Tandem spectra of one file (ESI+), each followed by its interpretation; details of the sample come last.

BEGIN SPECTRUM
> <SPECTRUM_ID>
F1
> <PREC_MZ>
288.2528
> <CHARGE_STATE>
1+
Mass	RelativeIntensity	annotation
57.0705	8	C4H9+
70.0657	6	C4H8N+
71.0861	8	C5H11+
85.1017	6	C6H13+
88.0762	47	C4H10NO+
106.0866	100	C4H12NO2+
226.2527	3
227.2003	17	C14H27O2+ (loss of C2H7NO)
270.2787	5
288.2520	8	C16H34NO3+ precursor
END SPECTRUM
[M+H]+, C16H33NO3, CCCCCCCCCCCC(=O)N(CCO)CCO, Lauryl diethanolamide [level 2] Chain isomers are possible. (Fatty Acyls). tR 1.5 min. Collision energy 30.

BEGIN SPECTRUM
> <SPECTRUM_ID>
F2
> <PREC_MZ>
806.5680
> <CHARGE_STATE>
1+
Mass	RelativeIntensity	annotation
60.0814	1
86.0969	6	C5H12N+
124.9998	3
184.0732	100	C5H15NO4P+
END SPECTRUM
[M+H]+ of PC 38:6, C46H80NO8P. Confidence 0.97. tR 1.5 min. Collision energy 30.

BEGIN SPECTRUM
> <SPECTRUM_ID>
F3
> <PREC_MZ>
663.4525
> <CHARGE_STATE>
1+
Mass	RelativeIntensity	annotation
57.0705	2
383.1399	6
439.2026	38	C26H32O4P+
495.2652	100	C30H40O4P+
551.3276	17	C34H48O4P+
607.3900	1	C38H56O4P+ (loss of C4H8)
END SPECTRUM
Neutral formula C42H63O4P ([M+H]+); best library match Tris(2,4-di-tert-butylphenyl)phosphate, SMILES CC(C)(C)c1ccc(OP(=O)(Oc2ccc(C(C)(C)C)cc2C(C)(C)C)Oc2ccc(C(C)(C)C)cc2C(C)(C)C)c(C(C)(C)C)c1. Class: Organic acids and derivatives / Organic phosphoric acids and derivatives. tR 1.6 min. Collision energy 30.

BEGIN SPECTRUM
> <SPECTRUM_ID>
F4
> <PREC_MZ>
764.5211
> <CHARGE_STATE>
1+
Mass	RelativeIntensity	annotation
57.0705	62	C4H9+
67.0548	42	C5H7+
71.0861	64	C5H11+
79.0547	34	C6H7+
81.0704	65	C6H9+
83.0860	38	C6H11+
85.1016	43	C6H13+
91.0546	57	C7H7+
93.0703	49	C7H9+
95.0859	88	C7H11+
97.1015	23	C7H13+
105.0701	35	C8H9+
107.0858	24	C8H11+
109.1014	47	C8H13+
117.0700	36	C9H9+
119.0856	41	C9H11+
123.1168	25	C9H15+
131.0854	46	C10H11+
133.1010	23	C10H13+
145.1010	27	C11H13+
313.2729	34
623.5018	100
END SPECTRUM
Fragments are those of a phosphatidylethanolamine. Mass fits PE 38:6, C43H74NO8P, as [M+H]+. tR 1.6 min. Collision energy 30.

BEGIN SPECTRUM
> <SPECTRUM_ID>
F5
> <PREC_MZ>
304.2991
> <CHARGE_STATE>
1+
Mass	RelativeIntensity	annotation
58.0658	5	C3H8N+
74.0606	1
91.0547	22	C7H7+
102.9828	1
122.0813	2
144.0419	1
212.2371	25	C14H30N+ (loss of C7H8)
256.2632	3
304.2997	100	C21H38N+ precursor
END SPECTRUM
Benzododecinium, CCCCCCCCCCCC[N+](C)(C)Cc1ccccc1 or a close isomer (C21H38N, [M]+). Class: Benzene and substituted derivatives. Confidence 0.93. tR 1.6 min. Collision energy 30.
Structure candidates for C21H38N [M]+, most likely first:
- Benzododecinium, CCCCCCCCCCCC[N+](C)(C)Cc1ccccc1, p=47%
- other, p=53%

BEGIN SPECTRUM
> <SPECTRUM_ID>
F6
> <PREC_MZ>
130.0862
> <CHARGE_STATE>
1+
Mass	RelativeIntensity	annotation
56.0501	7	C3H6N+ (loss of C3H6O2)
57.0705	9	C4H9+ (loss of C2H3NO2)
58.0658	2	C3H8N+ (loss of C3H4O2)
70.0657	2	C4H8N+ (loss of C2H4O2)
74.0970	11	C4H12N+ (loss of C2O2)
84.0449	3	C4H6NO+ (loss of C2H6O)
84.0813	3	C5H10N+ (loss of CH2O2)
85.0527	15
86.0605	8	C4H8NO+ (loss of C2H4O)
87.0448	1	C4H7O2+ (loss of C2H5N)
88.0762	1
94.0654	1
100.0760	5	C5H10NO+ (loss of CH2O)
102.0551	1	C4H8NO2+ (loss of C2H4)
102.0918	3	C5H12NO+ (loss of CO)
103.0544	1
112.0759	16	C6H10NO+ (loss of H2O)
112.1123	1
130.0863	100	C6H12NO2+ precursor
END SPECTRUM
The ion is C6H12NO2+. Confidence 1.00. tR 1.6 min. Collision energy 30.
Structure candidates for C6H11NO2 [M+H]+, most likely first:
- 2-morpholin-4-ylacetaldehyde, O=CCN1CCOCC1, p=23%
- 4,6-dioxa-1-azabicyclo[3.3.1]nonane, C1CN2CCOC(C2)O1, p=4%
- other, p=73%

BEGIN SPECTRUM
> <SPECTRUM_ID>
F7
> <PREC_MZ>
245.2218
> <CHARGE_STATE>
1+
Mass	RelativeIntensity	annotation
72.0449	1
72.0814	100	C4H10N+
116.0708	69	C5H10NO2+
145.0967	1
156.1018	38
156.1381	2
156.1745	11	C10H22N+ (loss of C3H7NO2)
181.0969	3
200.1643	31	C11H22NO2+ (loss of C2H7N)
245.2218	11	C13H29N2O2+ precursor
END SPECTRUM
The ion is C13H29N2O2+. Confidence 0.91. tR 1.6 min. Collision energy 30.

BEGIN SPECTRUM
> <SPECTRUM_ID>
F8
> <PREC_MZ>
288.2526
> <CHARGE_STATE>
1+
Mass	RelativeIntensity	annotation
57.0705	7	C4H9+
70.0657	6	C4H8N+
71.0861	7	C5H11+
85.1016	5	C6H13+
88.0761	56	C4H10NO+
106.0865	100	C4H12NO2+
226.2525	3
227.2002	22	C14H27O2+ (loss of C2H7NO)
270.2422	2	C16H32NO2+ (loss of H2O)
270.2786	4
288.2524	10	C16H34NO3+ precursor
END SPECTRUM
Putatively Lauryl diethanolamide (C16H33NO3, [M+H]+): CCCCCCCCCCCC(=O)N(CCO)CCO Chain, branch and double-bond positions are not determined. Belongs to Lipids and lipid-like molecules / Fatty Acyls. tR 1.6 min. Collision energy 30.

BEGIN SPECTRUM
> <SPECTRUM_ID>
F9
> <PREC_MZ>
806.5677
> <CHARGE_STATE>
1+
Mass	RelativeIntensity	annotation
60.0814	1
86.0969	6	C5H12N+
124.9998	2
184.0732	100	C5H15NO4P+
END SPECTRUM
[M+H]+ of PC 38:6, C46H80NO8P. Confidence 0.97. tR 1.6 min. Collision energy 30.

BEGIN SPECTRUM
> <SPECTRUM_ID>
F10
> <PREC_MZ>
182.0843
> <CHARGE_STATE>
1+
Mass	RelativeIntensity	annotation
58.0658	13	C3H8N+
72.0813	12	C4H10N+
88.0397	1	C3H6NO2+ (loss of C3H10OS)
95.0607	2
112.0871	1
138.0582	1	C4H12NO2S+ (loss of C2H4O)
164.0738	3	C6H14NO2S+ (loss of H2O)
164.1180	1
182.0844	100	C6H16NO3S+ precursor
END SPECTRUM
C6H16NO3S+; most likely C6H15NO3S as [M+H]+. No structure assigned. Confidence 0.97. tR 1.6 min. Collision energy 30.
Structure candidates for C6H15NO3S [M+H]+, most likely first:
- CN(C)CCS(=O)(=O)CCO (in silico), p=14%
- other, p=86%

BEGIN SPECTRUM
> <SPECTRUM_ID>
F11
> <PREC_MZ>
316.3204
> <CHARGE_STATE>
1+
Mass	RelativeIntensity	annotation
57.0705	1	C4H9+
58.0657	1	C3H8N+
70.0657	1	C4H8N+
71.0861	1	C5H11+
85.1017	1	C6H13+
88.0761	3	C4H10NO+
102.0553	6
102.0916	1	C5H12NO+
106.0865	11	C4H12NO2+
124.1121	5	C8H14N+
184.1329	3
254.2836	1	C17H36N+ (loss of C2H6O2)
298.3099	2	C19H40NO+ (loss of H2O)
316.3205	100	C19H42NO2+ precursor
END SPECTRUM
The ion is C19H42NO2+. Confidence 1.00. tR 1.6 min. Collision energy 30.

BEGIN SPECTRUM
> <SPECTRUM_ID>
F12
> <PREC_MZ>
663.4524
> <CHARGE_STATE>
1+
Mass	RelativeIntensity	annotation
57.0705	2
383.1401	6	C22H24O4P+
439.2027	37	C26H32O4P+
495.2653	100	C30H40O4P+
551.3279	18	C34H48O4P+
607.3903	1	C38H56O4P+ (loss of C4H8)
END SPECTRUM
Putatively Tris(2,4-di-tert-butylphenyl)phosphate (C42H63O4P, [M+H]+): CC(C)(C)c1cc(C(C)(C)C)ccc1OP(=O)(Oc1ccc(C(C)(C)C)cc1C(C)(C)C)Oc1ccc(C(C)(C)C)cc1C(C)(C)C. (Organic phosphoric acids and derivatives). tR 1.6 min. Collision energy 30.

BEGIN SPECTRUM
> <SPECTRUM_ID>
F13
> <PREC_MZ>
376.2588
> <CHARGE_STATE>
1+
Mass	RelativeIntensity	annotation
57.0705	1	C4H9+
209.1281	2	C11H17N2O2+
292.2014	2	C16H26N3O2+ (loss of C5H8O)
293.1854	7	C16H25N2O3+ (loss of C5H9N)
302.1859	8	C17H24N3O2+ (loss of C4H10O)
358.2482	2	C21H32N3O2+ (loss of H2O)
376.2590	100	C21H34N3O3+ precursor
END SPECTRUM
The ion is C21H34N3O3+. Class: Benzene and substituted derivatives. Confidence 0.93. tR 1.7 min. Collision energy 30.

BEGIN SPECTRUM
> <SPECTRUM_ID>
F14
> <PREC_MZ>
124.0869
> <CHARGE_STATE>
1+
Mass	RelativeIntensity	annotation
81.0533	1
83.0609	9	C4H7N2+ (loss of C2H3N)
107.0606	2	C6H7N2+ (loss of NH3)
124.0870	100	C6H10N3+ precursor
END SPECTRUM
The ion is C6H10N3+. Confidence 1.00. tR 1.7 min. Collision energy 30.

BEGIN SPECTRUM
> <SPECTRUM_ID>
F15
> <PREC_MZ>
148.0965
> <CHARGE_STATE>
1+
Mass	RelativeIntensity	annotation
56.0501	2	C3H6N+ (loss of C3H8O3)
58.0657	3
69.9288	1
70.0657	2
84.0810	3	C5H10N+ (loss of CH2O2 + H2O)
85.0526	7
86.0605	7
88.0219	7
88.0762	16
100.0757	3
102.0555	1	C4H8NO2+ (loss of C2H6O)
102.0917	6	C5H12NO+ (loss of CH2O2)
103.0631	1
111.9401	1
112.0759	11	C6H10NO+ (loss of 2 H2O)
123.9642	4
124.9675	2
126.8293	1
130.0862	100	C6H12NO2+ (loss of H2O)
131.1072	2
148.0966	60	C6H14NO3+ precursor
END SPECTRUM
C6H13NO3, [M+H]+: CCNC(C(=O)O)C(C)O or an isomer (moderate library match). tR 1.7 min. Collision energy 30.

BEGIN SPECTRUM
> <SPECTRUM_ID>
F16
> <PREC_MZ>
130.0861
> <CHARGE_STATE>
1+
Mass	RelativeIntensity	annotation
56.0502	5	C3H6N+ (loss of C3H6O2)
57.0706	5	C4H9+ (loss of C2H3NO2)
58.0658	2	C3H8N+ (loss of C3H4O2)
69.0341	1
70.0657	1	C4H8N+ (loss of C2H4O2)
74.0970	5	C4H12N+ (loss of C2O2)
84.0448	2	C4H6NO+ (loss of C2H6O)
84.0813	2	C5H10N+ (loss of CH2O2)
85.0527	17
86.0605	9	C4H8NO+ (loss of C2H4O)
94.0654	1
100.0761	5	C5H10NO+ (loss of CH2O)
102.0552	2	C4H8NO2+ (loss of C2H4)
102.0917	3	C5H12NO+ (loss of CO)
103.0548	1
112.0759	15	C6H10NO+ (loss of H2O)
112.1124	1
130.0863	100	C6H12NO2+ precursor
END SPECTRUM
The ion is C6H12NO2+. Confidence 1.00. tR 1.7 min. Collision energy 30.

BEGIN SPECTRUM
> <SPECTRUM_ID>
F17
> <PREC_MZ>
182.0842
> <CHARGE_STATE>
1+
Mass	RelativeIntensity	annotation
58.0658	13	C3H8N+
72.0814	12	C4H10N+
95.0608	2
112.0872	1
138.0583	1	C4H12NO2S+ (loss of C2H4O)
164.0739	3	C6H14NO2S+ (loss of H2O)
164.1181	1
182.0845	100	C6H16NO3S+ precursor
END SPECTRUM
C6H16NO3S+; most likely C6H15NO3S as [M+H]+. No structure assigned. Confidence 0.97. tR 1.7 min. Collision energy 30.
Structure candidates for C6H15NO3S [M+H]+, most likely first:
- CN(C)CCS(=O)(=O)CCO (in silico), p=14%
- other, p=86%

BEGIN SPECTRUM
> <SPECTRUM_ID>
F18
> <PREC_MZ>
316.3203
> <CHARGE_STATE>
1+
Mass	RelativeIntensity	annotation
57.0705	1	C4H9+
70.0657	1	C4H8N+
71.0861	1	C5H11+
85.1017	1	C6H13+
88.0762	4	C4H10NO+
102.0553	5
102.0916	1	C5H12NO+
106.0866	11	C4H12NO2+
124.1121	4	C8H14N+
184.1330	2
254.2836	1	C17H36N+ (loss of C2H6O2)
298.3101	2	C19H40NO+ (loss of H2O)
316.3207	100	C19H42NO2+ precursor
END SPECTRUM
The ion is C19H42NO2+. Confidence 1.00. tR 1.7 min. Collision energy 30.

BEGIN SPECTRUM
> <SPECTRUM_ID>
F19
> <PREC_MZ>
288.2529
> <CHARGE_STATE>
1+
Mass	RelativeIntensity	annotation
57.0705	7	C4H9+
70.0657	7	C4H8N+
71.0861	6	C5H11+
85.1017	5	C6H13+
88.0762	55	C4H10NO+
106.0866	100	C4H12NO2+
226.2526	4
227.2002	24	C14H27O2+ (loss of C2H7NO)
270.2425	2	C16H32NO2+ (loss of H2O)
270.2786	6
288.2522	10	C16H34NO3+ precursor
END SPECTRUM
[M+H]+, C16H33NO3, CCCCCCCCCCCC(=O)N(CCO)CCO, Lauryl diethanolamide [level 2] The spectrum does not place double bonds or branches. Belongs to Fatty Acyls. tR 1.7 min. Collision energy 30.

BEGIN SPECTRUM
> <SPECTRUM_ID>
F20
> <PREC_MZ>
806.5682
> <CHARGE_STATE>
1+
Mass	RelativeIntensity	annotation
60.0814	1
86.0969	7	C5H12N+
124.9998	2
184.0732	100	C5H15NO4P+
END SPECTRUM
[M+H]+ of PC 38:6, C46H80NO8P. Confidence 0.97. tR 1.7 min. Collision energy 30.

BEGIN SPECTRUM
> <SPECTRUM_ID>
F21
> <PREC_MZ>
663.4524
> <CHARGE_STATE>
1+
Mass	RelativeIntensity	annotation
57.0706	3
383.1402	7	C22H24O4P+
439.2029	38	C26H32O4P+
495.2654	100	C30H40O4P+
551.3279	16	C34H48O4P+
607.3905	1	C38H56O4P+ (loss of C4H8)
END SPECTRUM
Level 2: Tris(2,4-di-tert-butylphenyl)phosphate | C42H63O4P | [M+H]+ | CC(C)(C)c1ccc(OP(=O)(Oc2ccc(C(C)(C)C)cc2C(C)(C)C)Oc2ccc(C(C)(C)C)cc2C(C)(C)C)c(C(C)(C)C)c1. Compound class: Organic acids and derivatives / Organic phosphoric acids and derivatives. tR 1.7 min. Collision energy 30.

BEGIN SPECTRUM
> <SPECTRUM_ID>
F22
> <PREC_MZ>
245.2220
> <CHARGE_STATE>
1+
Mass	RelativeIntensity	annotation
72.0814	100	C4H10N+
102.0917	1
116.0708	62	C5H10NO2+
156.1019	61
156.1382	2
156.1745	3
200.1644	31	C11H22NO2+ (loss of C2H7N)
245.2220	9	C13H29N2O2+ precursor
END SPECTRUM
The ion is C13H29N2O2+. Confidence 0.91. tR 1.7 min. Collision energy 30.

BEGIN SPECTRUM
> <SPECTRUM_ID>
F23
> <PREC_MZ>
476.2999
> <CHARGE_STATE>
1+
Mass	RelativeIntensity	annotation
74.0606	2
100.0760	1
118.0864	4	C5H12NO2+
135.0804	2
173.0959	4
209.1170	4	C12H17O3+
402.2268	3
420.2375	100	C23H34NO6+ (loss of C4H8)
END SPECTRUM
The ion is C27H42NO6+. Class: Benzene and substituted derivatives. Confidence 1.00. tR 1.7 min. Collision energy 30.

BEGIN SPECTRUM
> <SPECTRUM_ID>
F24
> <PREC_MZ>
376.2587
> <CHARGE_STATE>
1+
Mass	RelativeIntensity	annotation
57.0705	1	C4H9+
209.1283	2	C11H17N2O2+
275.1752	1	C16H23N2O2+
292.2016	3	C16H26N3O2+ (loss of C5H8O)
293.1856	7	C16H25N2O3+ (loss of C5H9N)
302.1861	9	C17H24N3O2+ (loss of C4H10O)
358.2485	2	C21H32N3O2+ (loss of H2O)
376.2592	100	C21H34N3O3+ precursor
END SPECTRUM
The ion is C21H34N3O3+. Class: Benzene and substituted derivatives. Confidence 0.93. tR 1.7 min. Collision energy 30.

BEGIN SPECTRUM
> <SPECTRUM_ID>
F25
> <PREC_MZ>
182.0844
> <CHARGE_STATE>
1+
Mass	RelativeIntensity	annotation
58.0658	14	C3H8N+
72.0814	13	C4H10N+
95.0608	2
112.0871	1
138.0582	1	C4H12NO2S+ (loss of C2H4O)
164.0738	2	C6H14NO2S+ (loss of H2O)
164.1181	1
182.0845	100	C6H16NO3S+ precursor
END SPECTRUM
C6H16NO3S+; most likely C6H15NO3S as [M+H]+. No structure assigned. Confidence 0.97. tR 1.7 min. Collision energy 30.
Structure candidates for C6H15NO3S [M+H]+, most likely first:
- CN(C)CCS(=O)(=O)CCO (in silico), p=14%
- other, p=86%

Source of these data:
Organism or sample type: Mus musculus
Instrument: Thermo Q Exactive HF-X Orbitrap
Genotype: wild type
Method: HILIC positive mode
Treatment: fed (control)
Extract: acetonitrile/methanol/water 4/4/2
Material: Liver
Study: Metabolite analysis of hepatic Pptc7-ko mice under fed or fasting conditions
